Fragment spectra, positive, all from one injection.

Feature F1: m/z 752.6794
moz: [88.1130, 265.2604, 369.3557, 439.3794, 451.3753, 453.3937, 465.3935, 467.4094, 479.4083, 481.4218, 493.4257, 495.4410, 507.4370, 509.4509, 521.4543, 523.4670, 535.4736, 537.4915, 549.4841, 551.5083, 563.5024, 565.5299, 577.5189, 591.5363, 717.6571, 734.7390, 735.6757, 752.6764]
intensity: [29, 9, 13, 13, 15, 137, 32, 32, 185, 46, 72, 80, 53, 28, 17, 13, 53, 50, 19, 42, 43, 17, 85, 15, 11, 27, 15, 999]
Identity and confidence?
C46H90NO6+; most likely C46H86O6 as [M+NH4]+. No structure assigned. Class: Glycerolipids. Confidence 0.98. Elutes at 9.7 min.
Fragment ions: 752.6764: C46H90NO6+ precursor | 591.5363: C38H71O4+ | 577.5189: C37H69O4+ | 563.5024: C36H67O4+ | 537.4915: C34H65O4+ | 535.4736: C34H63O4+ | 521.4543: C33H61O4+ | 495.4410: C31H59O4+ | 493.4257: C31H57O4+ | 479.4083: C30H55O4+ | 467.4094: C29H55O4+ | 465.3935: C29H53O4+ | 453.3937: C28H53O4+ | 439.3794: C27H51O4+

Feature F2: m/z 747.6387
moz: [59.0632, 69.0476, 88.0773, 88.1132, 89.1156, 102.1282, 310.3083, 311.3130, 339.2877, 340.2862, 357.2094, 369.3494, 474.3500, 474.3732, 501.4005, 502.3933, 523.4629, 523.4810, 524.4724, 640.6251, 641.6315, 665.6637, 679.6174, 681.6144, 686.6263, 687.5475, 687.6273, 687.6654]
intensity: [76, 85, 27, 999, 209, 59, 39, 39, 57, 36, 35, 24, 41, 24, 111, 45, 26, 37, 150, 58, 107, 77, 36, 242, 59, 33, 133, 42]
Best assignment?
The ion is C49H83N2O3+. Another ion of the same compound would help confirm this. Confidence 0.93. Elutes at 9.2 min.
Fragment ions: 686.6263: C48H80NO+ loss of CH3NO2 | 524.4724: C35H60N2O+• | 102.1282: C6H16N+ | 88.1132: C5H14N+

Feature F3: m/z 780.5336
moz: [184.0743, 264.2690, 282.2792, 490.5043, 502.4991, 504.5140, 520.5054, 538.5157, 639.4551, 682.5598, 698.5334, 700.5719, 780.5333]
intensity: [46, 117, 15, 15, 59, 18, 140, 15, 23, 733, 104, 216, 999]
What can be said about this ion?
C40H78NO11S+; most likely C40H77NO11S as [M+H]+. No structure assigned. Class: Sphingolipids. Confidence 0.96. Elutes at 5.1 min.
Fragment ions: 780.5333: C40H78NO11S+ precursor | 700.5719: C40H78NO8+ loss of SO3 | 698.5334: C40H74O9+• | 682.5598: C40H76NO7+ loss of H2O4S | 502.4991: C34H64NO+ | 264.2690: C18H34N+

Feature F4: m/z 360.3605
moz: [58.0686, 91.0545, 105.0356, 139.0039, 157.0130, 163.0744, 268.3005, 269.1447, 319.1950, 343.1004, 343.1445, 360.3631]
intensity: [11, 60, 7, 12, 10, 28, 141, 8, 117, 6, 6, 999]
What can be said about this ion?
Cetalkonium, CCCCCCCCCCCCCCCC[N+](C)(C)Cc1ccccc1 or a close isomer (C25H46N, [M]+). Class: Benzene and substituted derivatives. Confidence 0.93. Elutes at 1.9 min.
Possible structures for C25H46N [M]+ (probability): Cetalkonium, CCCCCCCCCCCCCCCC[N+](C)(C)Cc1ccccc1: 0.93 | something else: 0.07
Fragment ions: 360.3631: C25H46N+ precursor | 268.3005: C18H38N+ loss of C7H8 | 91.0545: C7H7+

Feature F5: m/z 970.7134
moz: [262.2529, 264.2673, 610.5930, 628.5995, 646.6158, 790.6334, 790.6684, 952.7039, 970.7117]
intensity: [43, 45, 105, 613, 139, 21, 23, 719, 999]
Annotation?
[M+H]+ of C54H99NO13. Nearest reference: Hex2Cer 42:3;O2; the fit is partial. (dihexosylceramide). Elutes at 7.3 min.
Fragment ions: 970.7117: C54H100NO13+ precursor | 646.6158: C42H80NO3+ | 610.5930: C42H76NO+ | 262.2529: C18H32N+

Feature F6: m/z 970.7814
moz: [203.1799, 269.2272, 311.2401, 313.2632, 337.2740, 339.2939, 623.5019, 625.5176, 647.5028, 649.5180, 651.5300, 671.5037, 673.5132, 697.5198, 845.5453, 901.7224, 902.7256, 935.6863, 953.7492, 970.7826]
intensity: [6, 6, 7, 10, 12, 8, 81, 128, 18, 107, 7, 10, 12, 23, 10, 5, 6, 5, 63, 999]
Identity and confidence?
The ion is C63H104NO6+. Class: Glycerolipids. Confidence 0.99. Elutes at 10.0 min.
Fragment ions: 970.7826: C63H104NO6+ precursor | 902.7256: C58H96NO6+ loss of C5H8 | 697.5198: C47H69O4+ | 671.5037: C45H67O4+ | 649.5180: C43H69O4+ | 647.5028: C43H67O4+ | 625.5176: C41H69O4+ | 623.5019: C41H67O4+ | 337.2740: C21H37O3+ | 269.2272: C20H29+ | 203.1799: C15H23+

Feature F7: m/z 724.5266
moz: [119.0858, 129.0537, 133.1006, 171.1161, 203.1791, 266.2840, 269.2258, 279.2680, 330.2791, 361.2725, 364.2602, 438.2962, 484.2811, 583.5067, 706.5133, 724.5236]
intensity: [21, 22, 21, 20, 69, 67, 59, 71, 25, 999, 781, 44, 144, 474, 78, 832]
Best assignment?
Lipid PE O-36:5 (C41H74NO7P, [M+H]+), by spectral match. Sum composition; the individual chains are not resolved. Compound class: ether phosphatidylethanolamine. Elutes at 6.6 min.
Fragment ions: 724.5236: C41H75NO7P+ precursor | 583.5067: C39H67O3+ | 484.2811: C25H43NO6P+ | 438.2962: C21H45NO6P+ | 364.2602: C18H39NO4P+ | 361.2725: C23H37O3+ | 330.2791: C22H36NO+ | 279.2680: C19H35O+ | 269.2258: C20H29+ | 266.2840: C18H36N+ | 203.1791: C15H23+ | 171.1161: C13H15+ | 133.1006: C10H13+ | 119.0858: C9H11+

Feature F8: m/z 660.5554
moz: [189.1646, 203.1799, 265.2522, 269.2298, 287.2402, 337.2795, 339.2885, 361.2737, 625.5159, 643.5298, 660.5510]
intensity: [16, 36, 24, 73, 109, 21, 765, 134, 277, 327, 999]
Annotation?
Ion C39H75NNaO5+; neutral C39H75NO5, RDBE 3; structure open. Elutes at 7.6 min.
Fragment ions: 660.5510: C39H75NNaO5+ precursor | 643.5298: C39H72NaO5+ loss of NH3 | 203.1799: C15H23+

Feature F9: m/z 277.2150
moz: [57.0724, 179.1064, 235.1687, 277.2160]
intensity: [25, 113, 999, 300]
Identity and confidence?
C18H29O2+; most likely C18H28O2 as [M+H]+. No structure assigned. Confidence 0.97. Elutes at 5.6 min.
Fragment ions: 277.2160: C18H29O2+ precursor | 235.1687: C15H23O2+ loss of C3H6 | 179.1064: C11H15O2+ loss of C7H14

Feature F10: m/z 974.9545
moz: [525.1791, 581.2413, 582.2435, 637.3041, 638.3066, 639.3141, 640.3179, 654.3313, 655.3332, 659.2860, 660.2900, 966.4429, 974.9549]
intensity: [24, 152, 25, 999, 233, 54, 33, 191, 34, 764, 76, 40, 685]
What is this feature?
Not annotated. Elutes at 2.6 min.

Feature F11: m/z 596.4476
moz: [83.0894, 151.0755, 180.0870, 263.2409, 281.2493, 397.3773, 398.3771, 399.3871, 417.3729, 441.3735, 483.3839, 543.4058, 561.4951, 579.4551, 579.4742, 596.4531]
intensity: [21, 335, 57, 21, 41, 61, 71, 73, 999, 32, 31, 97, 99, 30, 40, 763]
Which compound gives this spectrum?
C34H62NO7+; most likely C34H58O7 as [M+NH4]+. No structure assigned. Class: Prenol lipids. Confidence 0.95. Elutes at 4.7 min.
Possible structures for C34H58O7 [M+NH4]+ (probability): Cc1c(OC2OC(CO)C(O)C(O)C2O)cc2c(c1C)OC(C)(CCCC(C)CCCC(C)CCCC(C)C)CC2 (in silico): 0.08 | Cc1c(C)c2c(c(C3OC(CO)C(O)C(O)C3O)c1O)CCC(C)(CCCC(C)CCCC(C)CCCC(C)C)O2: 0.05 | something else: 0.87
Fragment ions: 596.4531: C34H62NO7+ precursor | 543.4058: C34H55O5+ loss of 2 H2O + NH3 | 417.3729: C28H49O2+ | 398.3771: C28H48N+ | 281.2493: C18H33O2+ | 180.0870: C6H14NO5+ | 151.0755: C9H11O2+

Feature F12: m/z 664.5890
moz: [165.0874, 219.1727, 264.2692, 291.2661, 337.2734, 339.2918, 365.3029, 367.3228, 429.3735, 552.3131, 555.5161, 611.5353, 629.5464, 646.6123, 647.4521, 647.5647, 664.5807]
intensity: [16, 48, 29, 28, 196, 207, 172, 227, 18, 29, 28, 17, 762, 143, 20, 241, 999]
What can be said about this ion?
Formula only (level 4): ion C41H78NO5+; adduct uncertain. Elutes at 8.1 min.
Fragment ions: 664.5807: C41H78NO5+ precursor | 647.5647: C41H75O5+ loss of NH3 | 367.3228: C23H43O3+ | 337.2734: C21H37O3+

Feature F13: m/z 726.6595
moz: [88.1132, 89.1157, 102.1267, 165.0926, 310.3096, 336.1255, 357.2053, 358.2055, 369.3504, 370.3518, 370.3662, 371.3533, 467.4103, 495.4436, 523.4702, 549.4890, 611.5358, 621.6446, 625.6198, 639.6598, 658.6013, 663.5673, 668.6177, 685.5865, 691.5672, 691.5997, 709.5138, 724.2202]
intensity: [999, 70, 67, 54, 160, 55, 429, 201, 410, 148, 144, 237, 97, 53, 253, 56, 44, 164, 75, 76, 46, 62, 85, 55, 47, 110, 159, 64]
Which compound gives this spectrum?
The ion is C44H88NO6+. Class: Glycerolipids. Confidence 0.97. Elutes at 8.7 min.
Fragment ions: 668.6177: C41H82NO5+ loss of C3H6O | 658.6013: C39H80NO6+ loss of C5H8 | 523.4702: C33H63O4+ | 495.4436: C31H59O4+ | 467.4103: C29H55O4+ | 371.3533: C23H47O3+ | 369.3504: C27H45+ | 310.3096: C20H40NO+

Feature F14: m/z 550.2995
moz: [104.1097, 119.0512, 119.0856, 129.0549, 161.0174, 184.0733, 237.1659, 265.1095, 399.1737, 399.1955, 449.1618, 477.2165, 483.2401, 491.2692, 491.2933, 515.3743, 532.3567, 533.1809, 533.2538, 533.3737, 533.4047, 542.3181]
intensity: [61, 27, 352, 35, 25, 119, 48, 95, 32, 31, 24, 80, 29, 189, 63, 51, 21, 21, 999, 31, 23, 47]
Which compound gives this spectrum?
Unknown. Elutes at 1.3 min.

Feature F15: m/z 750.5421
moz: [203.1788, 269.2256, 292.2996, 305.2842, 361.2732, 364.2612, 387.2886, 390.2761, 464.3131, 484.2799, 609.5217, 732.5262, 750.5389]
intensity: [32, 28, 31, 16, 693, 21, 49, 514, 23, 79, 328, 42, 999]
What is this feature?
Tentative: PE O-38:6 (C43H76NO7P, [M+H]+). Only the total of carbons and double bonds is known. Belongs to ether phosphatidylethanolamine. Elutes at 6.7 min.
Fragment ions: 750.5389: C43H77NO7P+ precursor | 464.3131: C23H47NO6P+ | 390.2761: C20H41NO4P+ | 387.2886: C25H39O3+ | 364.2612: C18H39NO4P+ | 361.2732: C23H37O3+ | 305.2842: C21H37O+ | 292.2996: C20H38N+ | 269.2256: C20H29+ | 203.1788: C15H23+

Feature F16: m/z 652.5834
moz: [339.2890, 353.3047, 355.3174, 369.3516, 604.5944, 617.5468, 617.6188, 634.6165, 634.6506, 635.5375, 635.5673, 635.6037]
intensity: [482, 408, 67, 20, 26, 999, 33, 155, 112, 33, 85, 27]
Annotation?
[M+NH4]+ of DG 18:1_19:1, C40H74O5 (rule-based lipid annotation). Elutes at 8.3 min.
Fragment ions: 353.3047: C22H41O3+ | 339.2890: C21H39O3+

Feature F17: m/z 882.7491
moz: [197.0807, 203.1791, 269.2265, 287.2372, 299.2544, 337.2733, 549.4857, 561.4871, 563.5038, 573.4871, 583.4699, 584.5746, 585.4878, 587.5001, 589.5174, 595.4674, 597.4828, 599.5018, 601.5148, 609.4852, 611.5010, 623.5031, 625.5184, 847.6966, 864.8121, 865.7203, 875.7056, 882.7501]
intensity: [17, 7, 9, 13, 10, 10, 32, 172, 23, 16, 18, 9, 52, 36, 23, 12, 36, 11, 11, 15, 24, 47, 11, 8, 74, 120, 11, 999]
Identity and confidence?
The ion is C56H100NO6+. Class: Glycerolipids. Confidence 0.99. Elutes at 10.0 min.
Fragment ions: 882.7501: C56H100NO6+ precursor | 625.5184: C41H69O4+ | 623.5031: C41H67O4+ | 611.5010: C40H67O4+ | 609.4852: C40H65O4+ | 599.5018: C39H67O4+ | 589.5174: C38H69O4+ | 585.4878: C38H65O4+ | 583.4699: C38H63O4+ | 573.4871: C37H65O4+ | 563.5038: C36H67O4+ | 561.4871: C36H65O4+ | 549.4857: C35H65O4+ | 337.2733: C21H37O3+ | 287.2372: C20H31O+ | 269.2265: C20H29+ | 203.1791: C15H23+ | 197.0807: C10H13O4+

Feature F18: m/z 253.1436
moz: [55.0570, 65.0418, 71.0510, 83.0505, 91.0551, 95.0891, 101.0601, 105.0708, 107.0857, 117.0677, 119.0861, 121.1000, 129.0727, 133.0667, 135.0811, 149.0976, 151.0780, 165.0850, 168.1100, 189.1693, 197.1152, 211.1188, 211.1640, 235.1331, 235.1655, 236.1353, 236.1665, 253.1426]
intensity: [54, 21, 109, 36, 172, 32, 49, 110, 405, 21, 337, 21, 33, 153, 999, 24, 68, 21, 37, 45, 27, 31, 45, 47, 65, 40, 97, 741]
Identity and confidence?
C14H21O4+; most likely C14H20O4 as [M+H]+. No structure assigned. Class: Benzene and substituted derivatives. Confidence 0.93. Elutes at 0.5 min.
Possible structures for C14H20O4 [M+H]+ (probability): Cc1ccc(C2OCC(CO)(CO)CO2)cc1C: 0.40 | something else: 0.60
Fragment ions: 253.1426: C14H21O4+ precursor | 235.1331: C14H19O3+ loss of H2O | 135.0811: C9H11O+ | 119.0861: C9H11+ | 107.0857: C8H11+ | 105.0708: C8H9+ | 101.0601: C5H9O2+ | 91.0551: C7H7+

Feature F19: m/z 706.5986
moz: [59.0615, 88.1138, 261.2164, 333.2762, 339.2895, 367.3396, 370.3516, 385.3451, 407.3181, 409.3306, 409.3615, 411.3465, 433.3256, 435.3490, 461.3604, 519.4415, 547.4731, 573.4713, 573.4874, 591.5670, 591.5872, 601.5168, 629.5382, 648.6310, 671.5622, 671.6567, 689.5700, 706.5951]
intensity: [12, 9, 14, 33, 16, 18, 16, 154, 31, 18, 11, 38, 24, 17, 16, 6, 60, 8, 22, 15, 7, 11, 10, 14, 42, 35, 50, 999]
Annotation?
Lipid: TG 40:3 (C43H76O6, [M+NH4]+). Elutes at 8.6 min.
Fragment ions: 706.5951: C43H80NO6+ precursor | 689.5700: C43H77O6+ loss of NH3 | 671.5622: C43H75O5+ loss of H2O + NH3 | 601.5168: C39H69O4+ | 573.4874: C37H65O4+ | 547.4731: C35H63O4+ | 435.3490: C27H47O4+ | 411.3465: C25H47O4+ | 409.3306: C25H45O4+ | 407.3181: C25H43O4+ | 385.3451: C27H45O+ | 339.2895: C21H39O3+

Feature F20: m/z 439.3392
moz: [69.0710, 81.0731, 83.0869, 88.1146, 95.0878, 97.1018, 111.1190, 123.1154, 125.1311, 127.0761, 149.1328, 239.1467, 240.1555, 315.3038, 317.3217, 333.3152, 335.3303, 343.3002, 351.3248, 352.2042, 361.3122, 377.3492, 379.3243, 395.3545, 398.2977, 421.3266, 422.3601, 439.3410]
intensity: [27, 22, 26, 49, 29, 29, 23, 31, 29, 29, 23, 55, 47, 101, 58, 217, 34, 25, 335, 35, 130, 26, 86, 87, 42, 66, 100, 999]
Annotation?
C26H47O5+; most likely C26H46O5 as [M+H]+. No structure assigned. Confidence 0.90. Elutes at 3.9 min.
Possible structures for C26H46O5 [M+H]+ (probability): CCCCCCCCCCCCCCCCCC=C1CC(CO)(COC(C)=O)OC1=O: 0.46 | something else: 0.54
Fragment ions: 439.3410: C26H47O5+ precursor | 395.3545: C25H47O3+ loss of CO2 | 361.3122: C24H41O2+ loss of C2H6O3 | 351.3248: C23H43O2+ loss of C3H4O3 | 343.3002: C24H39O+ loss of C2H8O4 | 335.3303: C23H43O+ | 333.3152: C23H41O+ | 317.3217: C23H41+ | 315.3038: C23H39+ | 149.1328: C11H17+ | 127.0761: C7H11O2+ | 97.1018: C7H13+ | 69.0710: C5H9+

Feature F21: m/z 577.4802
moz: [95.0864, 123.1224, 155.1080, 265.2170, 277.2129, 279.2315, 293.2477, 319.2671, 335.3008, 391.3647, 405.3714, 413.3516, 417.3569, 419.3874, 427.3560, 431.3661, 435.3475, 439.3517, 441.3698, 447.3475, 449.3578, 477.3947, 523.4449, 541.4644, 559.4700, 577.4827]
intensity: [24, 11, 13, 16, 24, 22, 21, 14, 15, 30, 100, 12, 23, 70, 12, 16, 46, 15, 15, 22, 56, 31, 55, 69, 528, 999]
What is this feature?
Best ion formula, uncertain: C36H65O5+. Confidence 0.56. Elutes at 3.2 min.
Fragment ions: 577.4827: C36H65O5+ precursor | 559.4700: C36H63O4+ loss of H2O | 541.4644: C36H61O3+ loss of 2 H2O | 477.3947: C30H53O4+ | 447.3475: C28H47O4+ | 435.3475: C27H47O4+ | 419.3874: C28H51O2+ | 417.3569: C24H49O5+ | 405.3714: C27H49O2+ | 279.2315: C18H31O2+ | 95.0864: C7H11+

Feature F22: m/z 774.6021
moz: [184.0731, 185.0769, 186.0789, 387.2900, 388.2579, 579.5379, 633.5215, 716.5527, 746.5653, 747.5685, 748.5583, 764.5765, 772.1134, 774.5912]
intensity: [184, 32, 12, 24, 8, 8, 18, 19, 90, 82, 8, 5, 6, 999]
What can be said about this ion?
Level 3: PC 35:1 | C43H84NO8P | [M+H]+. Elutes at 6.3 min.
Fragment ions: 633.5215: C36H74O6P+ | 387.2900: C25H39O3+ | 184.0731: C5H15NO4P+

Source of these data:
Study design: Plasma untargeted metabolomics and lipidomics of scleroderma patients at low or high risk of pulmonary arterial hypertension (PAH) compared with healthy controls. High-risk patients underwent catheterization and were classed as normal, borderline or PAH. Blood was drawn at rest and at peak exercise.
Run type: pooled QC
Method: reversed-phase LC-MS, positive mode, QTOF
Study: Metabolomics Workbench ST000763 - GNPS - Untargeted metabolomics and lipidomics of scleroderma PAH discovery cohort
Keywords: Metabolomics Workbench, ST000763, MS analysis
